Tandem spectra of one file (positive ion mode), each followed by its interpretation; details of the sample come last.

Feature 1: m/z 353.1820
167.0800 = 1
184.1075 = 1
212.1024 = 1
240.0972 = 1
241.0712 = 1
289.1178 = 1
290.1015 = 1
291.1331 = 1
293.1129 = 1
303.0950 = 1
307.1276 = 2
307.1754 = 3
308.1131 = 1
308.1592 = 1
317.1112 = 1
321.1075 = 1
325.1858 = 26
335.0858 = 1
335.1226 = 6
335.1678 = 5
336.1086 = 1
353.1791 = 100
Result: Fragments: 325.1858 C15H25N4O4+, 307.1754 C15H23N4O3+, 307.1276 C15H19N2O5+. Composition C16H25N4O5+; not identified further. Eluted at 2.1 min.

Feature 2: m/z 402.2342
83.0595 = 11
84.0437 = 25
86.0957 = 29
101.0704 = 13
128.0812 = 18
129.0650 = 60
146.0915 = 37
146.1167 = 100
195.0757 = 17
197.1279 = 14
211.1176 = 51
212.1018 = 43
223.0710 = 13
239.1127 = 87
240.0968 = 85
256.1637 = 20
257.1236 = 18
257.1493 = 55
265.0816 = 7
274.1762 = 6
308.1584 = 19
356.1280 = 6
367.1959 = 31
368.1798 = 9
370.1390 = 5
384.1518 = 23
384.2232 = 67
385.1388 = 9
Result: Fragments: 239.1127 C10H15N4O3+, 146.1167 C7H16NO2+. C17H32N5O6+; most likely C17H31N5O6 as [M+H]+. No structure assigned. Likely class: Polypeptides. Eluted at 3.0 min.
Chance of each structure for C17H31N5O6 [M+H]+: COC(=O)C(CC(C)C)NC(=O)C(CCC(N)=O)NC(=O)C(N)CCC(N)=O (in silico): 0.07; CCC(C)C(NC(=O)C(CCC(N)=O)NC(=O)C(N)CCC(N)=O)C(=O)OC (in silico): 0.05; other: 0.88

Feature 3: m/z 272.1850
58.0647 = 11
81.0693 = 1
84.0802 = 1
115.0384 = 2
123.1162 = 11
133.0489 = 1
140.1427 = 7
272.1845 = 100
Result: Fragment formulas: 140.1427 C9H18N+, 123.1162 C9H15+, 115.0384 C5H7O3+, 58.0647 C3H8N+. Composition C14H26NO4+; not identified further. Likely class: Fatty Acyls. Eluted at 3.0 min.

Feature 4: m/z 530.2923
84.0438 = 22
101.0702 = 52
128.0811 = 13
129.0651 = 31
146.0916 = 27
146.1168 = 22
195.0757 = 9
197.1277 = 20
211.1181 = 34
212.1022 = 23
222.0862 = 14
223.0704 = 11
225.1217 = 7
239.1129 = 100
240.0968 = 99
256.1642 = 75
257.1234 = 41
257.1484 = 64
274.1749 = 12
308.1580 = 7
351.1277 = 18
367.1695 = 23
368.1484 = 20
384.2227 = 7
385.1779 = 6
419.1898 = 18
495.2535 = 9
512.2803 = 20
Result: Fragment formulas: 257.1484 C12H21N2O4+, 256.1642 C12H22N3O3+, 240.0968 C10H14N3O4+, 239.1129 C10H15N4O3+. C22H40N7O8+; most likely C22H39N7O8 as [M+H]+. No structure assigned. Likely class: Polypeptides. Eluted at 3.0 min.

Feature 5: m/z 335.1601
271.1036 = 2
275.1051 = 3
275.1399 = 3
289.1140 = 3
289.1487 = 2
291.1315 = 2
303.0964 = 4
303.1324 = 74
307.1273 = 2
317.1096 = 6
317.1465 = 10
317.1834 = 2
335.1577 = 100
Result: Composition C17H23N2O5+; not identified further. Eluted at 3.3 min.

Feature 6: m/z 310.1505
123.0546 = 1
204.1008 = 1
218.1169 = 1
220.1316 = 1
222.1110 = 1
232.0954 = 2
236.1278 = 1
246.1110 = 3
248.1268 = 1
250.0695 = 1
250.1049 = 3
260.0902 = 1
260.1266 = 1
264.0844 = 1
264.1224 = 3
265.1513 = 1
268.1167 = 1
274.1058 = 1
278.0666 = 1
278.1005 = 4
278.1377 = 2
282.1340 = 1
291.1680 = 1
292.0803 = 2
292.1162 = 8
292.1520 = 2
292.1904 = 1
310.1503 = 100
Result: Not annotated. Eluted at 3.4 min.

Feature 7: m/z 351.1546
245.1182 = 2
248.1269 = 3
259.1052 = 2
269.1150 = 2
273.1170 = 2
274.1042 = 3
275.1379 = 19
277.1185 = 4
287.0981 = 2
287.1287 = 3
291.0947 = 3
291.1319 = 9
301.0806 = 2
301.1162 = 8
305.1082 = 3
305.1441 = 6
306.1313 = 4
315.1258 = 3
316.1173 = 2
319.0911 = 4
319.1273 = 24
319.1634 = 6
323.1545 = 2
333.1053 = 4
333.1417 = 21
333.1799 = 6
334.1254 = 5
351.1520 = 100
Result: Assigned ions: 333.1417 C17H21N2O5+, 319.1273 C16H19N2O5+, 291.1319 C15H19N2O4+, 275.1379 C15H19N2O3+. Composition C17H23N2O6+; not identified further. Eluted at 3.6 min.

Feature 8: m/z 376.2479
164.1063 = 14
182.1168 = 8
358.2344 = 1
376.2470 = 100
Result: Composition C22H34NO4+; not identified further. Eluted at 4.5 min.

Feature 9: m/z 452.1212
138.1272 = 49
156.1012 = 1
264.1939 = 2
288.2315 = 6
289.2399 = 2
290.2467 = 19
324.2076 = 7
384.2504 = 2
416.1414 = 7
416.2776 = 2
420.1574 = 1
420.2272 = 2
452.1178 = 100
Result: Unassigned. Eluted at 7.0 min.

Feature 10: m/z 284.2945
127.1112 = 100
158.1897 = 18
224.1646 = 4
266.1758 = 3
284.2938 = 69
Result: Composition C18H38NO+; not identified further. Eluted at 7.4 min.

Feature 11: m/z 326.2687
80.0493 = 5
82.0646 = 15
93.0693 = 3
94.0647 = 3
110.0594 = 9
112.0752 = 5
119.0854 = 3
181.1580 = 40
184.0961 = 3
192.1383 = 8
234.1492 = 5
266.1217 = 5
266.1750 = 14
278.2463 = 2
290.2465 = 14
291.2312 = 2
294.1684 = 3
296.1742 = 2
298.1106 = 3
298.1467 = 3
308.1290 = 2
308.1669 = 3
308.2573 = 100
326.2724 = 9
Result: Main product ions: 308.2573 C19H34NO2+, 181.1580 C12H21O+. Composition C19H36NO3+; not identified further. Eluted at 7.5 min.

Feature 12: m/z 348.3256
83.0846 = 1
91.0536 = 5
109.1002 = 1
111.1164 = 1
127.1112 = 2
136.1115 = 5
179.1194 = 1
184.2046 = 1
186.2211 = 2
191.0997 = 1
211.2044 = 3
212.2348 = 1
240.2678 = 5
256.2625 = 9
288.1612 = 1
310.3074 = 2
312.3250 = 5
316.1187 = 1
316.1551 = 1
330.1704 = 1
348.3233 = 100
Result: Peaks explained: 256.2625 C16H34NO+, 240.2678 C16H34N+, 136.1115 C9H14N+, 91.0536 C7H7+. Composition C23H42NO+; not identified further. Likely class: Benzene and substituted derivatives. Eluted at 8.2 min.

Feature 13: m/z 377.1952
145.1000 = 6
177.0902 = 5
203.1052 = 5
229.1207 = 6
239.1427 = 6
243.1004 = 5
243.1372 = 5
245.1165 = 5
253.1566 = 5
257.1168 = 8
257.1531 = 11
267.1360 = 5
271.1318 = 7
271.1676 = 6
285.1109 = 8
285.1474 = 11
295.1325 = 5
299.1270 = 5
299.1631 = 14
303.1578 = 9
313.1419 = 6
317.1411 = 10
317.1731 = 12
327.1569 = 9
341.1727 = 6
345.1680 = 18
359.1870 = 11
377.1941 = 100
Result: Fragments: 345.1680 C20H25O5+, 317.1731 C19H25O4+, 299.1631 C19H23O3+, 285.1474 C18H21O3+. C21H29O6+; most likely C21H28O6 as [M+H]+. No structure assigned. Eluted at 8.3 min.

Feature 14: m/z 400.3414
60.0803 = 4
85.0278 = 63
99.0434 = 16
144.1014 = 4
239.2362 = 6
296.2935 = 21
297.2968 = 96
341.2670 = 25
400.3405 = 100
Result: Main product ions: 341.2670 C20H37O4+, 296.2935 C19H38NO+, 99.0434 C5H7O2+, 85.0278 C4H5O2+. Level 3: CAR 16:0 | C23H45NO4 | [M+H]+. Branching and the place of the chain on the backbone are not determined. Eluted at 9.2 min.

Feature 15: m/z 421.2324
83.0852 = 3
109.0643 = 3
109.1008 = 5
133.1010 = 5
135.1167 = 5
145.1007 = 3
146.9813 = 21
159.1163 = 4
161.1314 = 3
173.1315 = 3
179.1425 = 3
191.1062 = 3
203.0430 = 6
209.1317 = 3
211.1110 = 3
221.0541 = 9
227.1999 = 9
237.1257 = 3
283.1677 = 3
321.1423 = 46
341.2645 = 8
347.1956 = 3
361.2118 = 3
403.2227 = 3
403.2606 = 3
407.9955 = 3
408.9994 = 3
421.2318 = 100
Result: Tri(butoxyethyl)phosphate, CCCCOCCOP(=O)(OCCOCCCC)OCCOCCCC or a close isomer (C18H39O7P, [M+Na]+). Likely class: Organic phosphoric acids and derivatives. Eluted at 9.6 min.
Chance of each structure for C18H39O7P [M+Na]+: Tri(butoxyethyl)phosphate, CCCCOCCOP(=O)(OCCOCCCC)OCCOCCCC: 0.44; tris(6-hydroxyhexyl) phosphate, O=P(OCCCCCCO)(OCCCCCCO)OCCCCCCO: 0.18; tris[2-(2-methylpropoxy)ethyl] phosphate, CC(C)COCCOP(=O)(OCCOCC(C)C)OCCOCC(C)C: 0.06; other: 0.32

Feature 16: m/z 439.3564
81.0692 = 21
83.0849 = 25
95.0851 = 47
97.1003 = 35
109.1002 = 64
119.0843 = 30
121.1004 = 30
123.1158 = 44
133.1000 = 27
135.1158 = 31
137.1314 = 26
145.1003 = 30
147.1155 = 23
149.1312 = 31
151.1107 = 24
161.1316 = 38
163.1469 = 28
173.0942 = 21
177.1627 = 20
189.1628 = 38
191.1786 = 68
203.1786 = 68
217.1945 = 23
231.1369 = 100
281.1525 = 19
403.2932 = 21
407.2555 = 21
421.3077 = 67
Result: Fragments: 231.1369 C15H19O2+, 203.1786 C15H23+, 191.1786 C14H23+, 109.1002 C8H13+. Composition C30H47O2+; not identified further. Eluted at 10.5 min.

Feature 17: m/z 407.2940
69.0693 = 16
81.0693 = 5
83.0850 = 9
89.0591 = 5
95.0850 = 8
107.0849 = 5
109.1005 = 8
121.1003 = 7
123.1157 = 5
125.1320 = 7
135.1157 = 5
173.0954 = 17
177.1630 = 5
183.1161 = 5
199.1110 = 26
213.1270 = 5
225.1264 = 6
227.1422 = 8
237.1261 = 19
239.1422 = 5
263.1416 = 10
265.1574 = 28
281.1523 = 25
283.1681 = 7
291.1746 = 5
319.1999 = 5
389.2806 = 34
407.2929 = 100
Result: Main product ions: 389.2806 C28H37O+, 265.1574 C19H21O+, 199.1110 C14H15O+. Composition C28H39O2+; not identified further. Eluted at 10.6 min.

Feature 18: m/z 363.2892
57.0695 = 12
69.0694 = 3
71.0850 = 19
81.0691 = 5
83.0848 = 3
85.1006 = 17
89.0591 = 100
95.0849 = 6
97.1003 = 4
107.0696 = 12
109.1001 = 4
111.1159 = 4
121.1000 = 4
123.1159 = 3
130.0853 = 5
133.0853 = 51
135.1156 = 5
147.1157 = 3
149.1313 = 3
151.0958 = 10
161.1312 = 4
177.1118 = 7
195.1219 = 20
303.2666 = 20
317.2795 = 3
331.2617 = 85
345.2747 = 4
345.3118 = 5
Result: Main product ions: 331.2617 C22H35O2+, 303.2666 C21H35O+, 107.0696 C4H11O3+, 85.1006 C6H13+, 71.0850 C5H11+, 57.0695 C4H9+. Composition C23H39O3+; not identified further. Eluted at 10.8 min.

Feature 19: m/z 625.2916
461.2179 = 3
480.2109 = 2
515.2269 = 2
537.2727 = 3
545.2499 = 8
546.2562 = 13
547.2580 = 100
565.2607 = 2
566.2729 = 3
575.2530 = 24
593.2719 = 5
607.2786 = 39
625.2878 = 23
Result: Formula only (level 4): C34H40F3N4O2P, [M+H]+. Eluted at 11.0 min.

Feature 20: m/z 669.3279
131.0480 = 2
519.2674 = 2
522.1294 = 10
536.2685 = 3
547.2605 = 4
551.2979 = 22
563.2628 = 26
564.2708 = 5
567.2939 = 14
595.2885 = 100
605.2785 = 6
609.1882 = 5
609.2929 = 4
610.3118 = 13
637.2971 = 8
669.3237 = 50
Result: Assigned ions: 637.2971 C37H41N4O6+, 595.2885 C35H39N4O5+, 567.2939 C34H39N4O4+, 563.2628 C34H35N4O4+. C38H45N4O7+; most likely C38H44N4O7 as [M+H]+. No structure assigned. Likely class: Tetrapyrroles and derivatives. Eluted at 11.2 min.
Chance of each structure for C38H44N4O7 [M+H]+: CCc1c(C)c2[nH]c1=Cc1[nH]c3c(c1C)C(=O)C(C)(C(=O)OC)C3=C1NC(=Cc3[nH]c(c(CC(=O)OC)c3C)C=2)C(C)C1CCC(=O)OC: 0.23; other: 0.77

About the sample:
Source given for the study: environmental samples
Instrument: LTQ Orbitrap Elite
Sample: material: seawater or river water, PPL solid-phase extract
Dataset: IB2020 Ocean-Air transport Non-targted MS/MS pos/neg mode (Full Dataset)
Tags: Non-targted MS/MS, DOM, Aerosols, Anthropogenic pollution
